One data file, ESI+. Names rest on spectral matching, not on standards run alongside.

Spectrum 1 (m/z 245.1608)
Ion at 70.065, int. 64 [C4H8N+]
Ion at 84.081, int. 20
Ion at 100.076, int. 22 [C5H10NO+]
Ion at 115.087, int. 24 [C5H11N2O+]
Ion at 116.071, int. 42 [C5H10NO2+]
Ion at 158.093, int. 44 [C6H12N3O2+ (C4H9NO lost)]
Ion at 175.119, int. 34 [C6H15N4O2+ (C4H6O lost)]
Ion at 186.113, int. 34 [C9H16NO3+ (CH5N3 lost)]
Ion at 200.129, int. 36
Ion at 245.162, int. 100 [C10H21N4O3+ (precursor)]
Interpretation: Tentative: C4:0 N-Acyl Arginine (C10H20N4O3, [M+H]+), CCCC(=O)NC(CCCN=C(N)N)C(=O)O, or a close isomer. It comes off at 26 s.

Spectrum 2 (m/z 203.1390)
Ion at 70.065, int. 44 [C4H8N+]
Ion at 72.081, int. 33 [C4H10N+]
Ion at 84.044, int. 26 [C4H6NO+]
Ion at 85.028, int. 16 [C4H5O2+]
Ion at 86.097, int. 100 [C5H12N+]
Ion at 126.055, int. 32 [C6H8NO2+ (C3H11NO lost)]
Ion at 132.102, int. 59 [C6H14NO2+ (C3H5NO lost)]
Ion at 138.056, int. 17
Ion at 142.086, int. 13 [C7H12NO2+ (C2H7NO lost)]
Ion at 156.138, int. 37
Interpretation: C9H19N2O3+; most likely C9H18N2O3 as [M+H]+. No structure assigned. It comes off at 31 s.

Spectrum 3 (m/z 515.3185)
Ion at 54.005, int. 6
Ion at 61.031, int. 6
Ion at 63.057, int. 6
Ion at 72.081, int. 100 [C4H10N+]
Ion at 171.150, int. 14 [C9H19N2O+]
Ion at 199.145, int. 16 [C10H19N2O2+]
Ion at 228.134, int. 10 [C10H18N3O3+]
Ion at 327.203, int. 9 [C15H27N4O4+]
Ion at 341.095, int. 7
Interpretation: C23H43N6O7+; most likely C23H42N6O7 as [M+H]+. No structure assigned. It comes off at 121 s.

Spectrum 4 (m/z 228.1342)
Ion at 69.070, int. 4 [C5H9+]
Ion at 70.065, int. 37 [C4H8N+]
Ion at 72.081, int. 5 [C4H10N+]
Ion at 86.096, int. 100 [C5H12N+]
Ion at 87.056, int. 8 [C3H7N2O+]
Ion at 141.102, int. 29 [C7H13N2O+ (C3H5NO2 lost)]
Ion at 155.118, int. 32 [C8H15N2O+ (C2H3NO2 lost)]
Ion at 157.061, int. 15 [C6H9N2O3+ (C4H9N lost)]
Ion at 183.114, int. 16
Ion at 200.140, int. 18 [C9H18N3O2+ (CO lost)]
Interpretation: Ion formula C10H18N3O3+; adduct and structure open. Another ion of the same compound would help confirm this. It comes off at 158 s.

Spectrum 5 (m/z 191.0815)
Ion at 105.069, int. 4 [C8H9+ (C2H2N2O2 lost)]
Ion at 133.064, int. 4 [C9H9O+ (CH2N2O lost)]
Ion at 145.101, int. 4
Ion at 173.071, int. 13 [C10H9N2O+ (H2O lost)]
Ion at 191.081, int. 100 [C10H11N2O2+ (precursor)]
Interpretation: Ion formula C10H11N2O2+; adduct and structure open. May be an in-source fragment. It comes off at 172 s.

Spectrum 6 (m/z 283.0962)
Ion at 179.034, int. 100 [C9H7O4+]
Ion at 197.044, int. 18
Ion at 208.994, int. 3
Ion at 244.963, int. 2
Ion at 247.168, int. 3
Ion at 283.096, int. 28 [C17H15O4+ (precursor)]
Interpretation: Ion formula C17H15O4+; adduct and structure open. It comes off at 223 s.

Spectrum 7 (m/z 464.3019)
Ion at 81.070, int. 34 [C6H9+]
Ion at 95.086, int. 59 [C7H11+]
Ion at 107.086, int. 33 [C8H11+]
Ion at 109.102, int. 37 [C8H13+]
Ion at 121.101, int. 32 [C9H13+]
Ion at 199.149, int. 34 [C15H19+]
Ion at 307.242, int. 100 [C23H31+]
Ion at 325.253, int. 83 [C23H33O+]
Ion at 335.236, int. 85 [C24H31O+]
Ion at 353.248, int. 78 [C24H33O2+]
Interpretation: C26H42NO6+; most likely C26H41NO6 as [M+H]+. No structure assigned. It comes off at 251 s.
Possible structures for C26H41NO6 [M+H]+ (probability): CC(=CCC(=O)NCC(=O)O)C1CCC2C3C(O)C(O)C4CC(O)CCC4(C)C3CCC12C (in silico) (0.11); something else (0.89)

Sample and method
Source: Rattus
Mass spectrometer: Q Exactive
Preparation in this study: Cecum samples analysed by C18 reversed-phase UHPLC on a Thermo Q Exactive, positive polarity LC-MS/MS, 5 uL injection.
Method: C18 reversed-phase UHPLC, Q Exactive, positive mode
Material: cecum
Study: SEED - Rat Cecum
Tags: SEED, CMI, rat, cecum
